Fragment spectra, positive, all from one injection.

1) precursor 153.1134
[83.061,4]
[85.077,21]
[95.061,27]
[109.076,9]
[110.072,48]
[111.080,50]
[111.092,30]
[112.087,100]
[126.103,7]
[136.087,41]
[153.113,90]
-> Composition C7H13N4+; not identified further. Estimated probability 1.00. RT = 11.2 min.
Peaks: m/z 83.061 C4H7N2+ (C3H6N2 lost); m/z 85.077 C4H9N2+ (C3H4N2 lost); m/z 95.061 C5H7N2+ (C2H6N2 lost); m/z 109.076 C6H9N2+ (CH4N2 lost); m/z 110.072 C5H8N3+ (C2H5N lost); m/z 111.092 C6H11N2+ (CH2N2 lost); m/z 112.087 C5H10N3+ (C2H3N lost); m/z 126.103 C6H12N3+ (HCN lost); m/z 136.087 C7H10N3+ (NH3 lost); m/z 153.113 C7H13N4+ precursor

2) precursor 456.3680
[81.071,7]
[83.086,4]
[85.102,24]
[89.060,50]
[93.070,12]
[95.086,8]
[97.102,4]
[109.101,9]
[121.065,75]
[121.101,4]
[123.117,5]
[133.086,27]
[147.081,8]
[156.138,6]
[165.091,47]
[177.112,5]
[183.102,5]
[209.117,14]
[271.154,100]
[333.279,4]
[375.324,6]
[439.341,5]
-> Likely formula C26H46O5 ([M+NH4]+, ion C26H50NO5+). Estimated probability 0.99. RT = 11.2 min.
Peaks: m/z 81.071 C6H9+; m/z 83.086 C6H11+; m/z 85.102 C6H13+; m/z 93.070 C7H9+; m/z 95.086 C7H11+; m/z 97.102 C7H13+; m/z 109.101 C8H13+; m/z 121.065 C8H9O+; m/z 123.117 C9H15+; m/z 147.081 C10H11O+; m/z 156.138 C9H18NO+; m/z 165.091 C10H13O2+; m/z 183.102 C10H15O3+; m/z 209.117 C12H17O3+; m/z 271.154 C14H23O5+

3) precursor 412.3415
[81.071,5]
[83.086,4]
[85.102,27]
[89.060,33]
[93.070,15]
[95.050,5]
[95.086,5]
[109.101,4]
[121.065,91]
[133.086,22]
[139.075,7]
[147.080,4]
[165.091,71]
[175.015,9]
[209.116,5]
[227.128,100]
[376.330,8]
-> Likely formula C24H42O4 ([M+NH4]+, ion C24H46NO4+). Estimated probability 0.93. RT = 11.2 min.
Candidates for C24H42O4 [M+NH4]+, with the chance of each: 2-[2-(2-dodecoxyethoxy)ethoxy]ethoxybenzene, CCCCCCCCCCCCOCCOCCOCCOc1ccccc1 (0.26); not listed (0.74)
Peaks: m/z 81.071 C6H9+; m/z 83.086 C6H11+; m/z 85.102 C6H13+; m/z 93.070 C7H9+; m/z 95.050 C6H7O+; m/z 95.086 C7H11+; m/z 109.101 C8H13+; m/z 121.065 C8H9O+; m/z 139.075 C8H11O2+; m/z 147.080 C10H11O+; m/z 165.091 C10H13O2+; m/z 227.128 C12H19O4+

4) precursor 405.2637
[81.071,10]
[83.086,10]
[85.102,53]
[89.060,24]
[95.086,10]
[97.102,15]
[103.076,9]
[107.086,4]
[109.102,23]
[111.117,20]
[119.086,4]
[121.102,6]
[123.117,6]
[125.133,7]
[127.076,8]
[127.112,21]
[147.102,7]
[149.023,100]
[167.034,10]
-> Best ion formula, uncertain: C24H37O5+. Estimated probability 0.63. RT = 11.2 min.
Peaks: m/z 81.071 C6H9+; m/z 83.086 C6H11+; m/z 85.102 C6H13+; m/z 95.086 C7H11+; m/z 97.102 C7H13+; m/z 103.076 C5H11O2+; m/z 107.086 C8H11+; m/z 109.102 C8H13+; m/z 111.117 C8H15+; m/z 119.086 C9H11+; m/z 123.117 C9H15+; m/z 125.133 C9H17+; m/z 127.076 C7H11O2+; m/z 127.112 C8H15O+; m/z 147.102 C7H15O3+; m/z 149.023 C8H5O3+; m/z 167.034 C8H7O4+

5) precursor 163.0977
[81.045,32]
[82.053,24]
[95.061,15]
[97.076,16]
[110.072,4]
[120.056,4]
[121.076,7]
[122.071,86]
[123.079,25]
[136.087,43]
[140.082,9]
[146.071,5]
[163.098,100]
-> Composition C8H11N4+; not identified further. Estimated probability 1.00. RT = 11.3 min.
Peaks: m/z 81.045 C4H5N2+ (C4H6N2 lost); m/z 95.061 C5H7N2+ (C3H4N2 lost); m/z 97.076 C5H9N2+ (C3H2N2 lost); m/z 110.072 C5H8N3+ (C3H3N lost); m/z 120.056 C6H6N3+ (C2H5N lost); m/z 121.076 C7H9N2+ (CH2N2 lost); m/z 122.071 C6H8N3+ (C2H3N lost); m/z 136.087 C7H10N3+ (HCN lost); m/z 146.071 C8H8N3+ (NH3 lost); m/z 163.098 C8H11N4+ precursor

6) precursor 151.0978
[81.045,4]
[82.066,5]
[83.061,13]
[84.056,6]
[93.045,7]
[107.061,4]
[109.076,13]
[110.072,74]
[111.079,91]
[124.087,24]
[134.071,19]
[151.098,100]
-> Composition C7H11N4+; not identified further. Estimated probability 0.99. RT = 11.3 min.
Peaks: m/z 81.045 C4H5N2+ (C3H6N2 lost); m/z 82.066 C5H8N+ (C2H3N3 lost); m/z 83.061 C4H7N2+ (C3H4N2 lost); m/z 84.056 C3H6N3+ (C4H5N lost); m/z 93.045 C5H5N2+ (C2H6N2 lost); m/z 107.061 C6H7N2+ (CH4N2 lost); m/z 109.076 C6H9N2+ (CH2N2 lost); m/z 110.072 C5H8N3+ (C2H3N lost); m/z 124.087 C6H10N3+ (HCN lost); m/z 134.071 C7H8N3+ (NH3 lost); m/z 151.098 C7H11N4+ precursor

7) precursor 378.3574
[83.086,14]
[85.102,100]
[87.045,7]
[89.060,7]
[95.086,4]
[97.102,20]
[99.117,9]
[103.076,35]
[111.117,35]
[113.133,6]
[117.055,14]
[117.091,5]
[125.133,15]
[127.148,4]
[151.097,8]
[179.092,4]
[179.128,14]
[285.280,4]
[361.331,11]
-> Likely formula C21H44O4 ([M+NH4]+, ion C21H48NO4+). Estimated probability 0.93. RT = 11.3 min.
Peaks: m/z 83.086 C6H11+; m/z 85.102 C6H13+; m/z 87.045 C4H7O2+; m/z 95.086 C7H11+; m/z 97.102 C7H13+; m/z 99.117 C7H15+; m/z 103.076 C5H11O2+; m/z 111.117 C8H15+; m/z 113.133 C8H17+; m/z 117.055 C5H9O3+; m/z 117.091 C6H13O2+; m/z 125.133 C9H17+; m/z 127.148 C9H19+; m/z 151.097 C6H15O4+; m/z 179.128 C8H19O4+; m/z 285.280 C18H37O2+ (C3H11NO2 lost); m/z 361.331 C21H45O4+ (NH3 lost)

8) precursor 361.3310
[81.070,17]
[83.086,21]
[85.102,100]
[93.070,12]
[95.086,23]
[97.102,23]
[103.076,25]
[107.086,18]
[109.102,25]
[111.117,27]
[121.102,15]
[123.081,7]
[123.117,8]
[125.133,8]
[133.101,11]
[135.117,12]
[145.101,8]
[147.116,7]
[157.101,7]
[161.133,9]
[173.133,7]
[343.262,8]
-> Likely formula C21H44O4 ([M+H]+, ion C21H45O4+). Estimated probability 0.89. RT = 11.4 min.
Peaks: m/z 81.070 C6H9+; m/z 83.086 C6H11+; m/z 85.102 C6H13+; m/z 93.070 C7H9+; m/z 95.086 C7H11+; m/z 97.102 C7H13+; m/z 103.076 C5H11O2+; m/z 107.086 C8H11+; m/z 109.102 C8H13+; m/z 111.117 C8H15+; m/z 123.117 C9H15+; m/z 125.133 C9H17+; m/z 133.101 C10H13+; m/z 135.117 C10H15+; m/z 147.116 C11H15+; m/z 161.133 C12H17+

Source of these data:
Source given for the study: environmental samples
MS platform: Q Exactive
Storage ph: 2
Material: seawater extracted on PPL resin
Time: 20 h
Dose: 100 ng
Treatment: xenobiotic mix spike
Setting: coastal seawater pier
Title: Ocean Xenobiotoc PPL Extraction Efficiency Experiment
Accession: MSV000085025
